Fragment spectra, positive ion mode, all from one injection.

add_spectrum(spectrum="F1", precMz=232.1546, charge="1+", peaks=[(85.0285,100,"C4H5O2+"),(99.0440,6,"C5H7O2+"),(173.0809,22,"C8H13O4+ (loss of C3H9N)"),(208.9549,13),(226.9649,3),(232.1548,37,"C11H22NO4+ (precursor)")])
Annotation: [M+H]+ of CAR 4:0, C11H21NO4 (rule-based lipid annotation). RT = 44 s

add_spectrum(spectrum="F2", precMz=281.1499, charge="1+", peaks=[(126.0551,1,"C6H8NO2+"),(136.0620,1),(138.0549,1),(204.0869,1),(219.1499,1),(221.1294,1,"C12H17N2O2+ (loss of C2H4O2)"),(245.1286,26,"C14H17N2O2+ (loss of 2 H2O)"),(263.1057,1),(263.1391,27,"C14H19N2O3+ (loss of H2O)"),(281.1504,100,"C14H21N2O4+ (precursor)")])
Annotation: Best ion formula, uncertain: C14H21N2O4+. RT = 42 s

add_spectrum(spectrum="F3", precMz=273.2063, charge="1+", peaks=[(83.0494,19,"C5H7O+"),(111.0442,72,"C6H7O2+"),(115.0755,56,"C6H11O2+"),(128.1435,25),(129.0548,45,"C6H9O3+"),(143.0704,60,"C7H11O3+"),(147.0807,21,"C10H11O+"),(161.0811,100,"C7H13O4+"),(175.0757,18),(211.0964,27)])
Annotation: C15H29O4+; most likely C15H28O4 as [M+H]+. No structure assigned. RT = 38 s

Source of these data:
Source given for the study: environmental samples
Instrument: Q Exactive
Material: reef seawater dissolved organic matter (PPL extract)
Setting: coral reef, Moorea
Extract: solid-phase extraction (PPL)
Dataset: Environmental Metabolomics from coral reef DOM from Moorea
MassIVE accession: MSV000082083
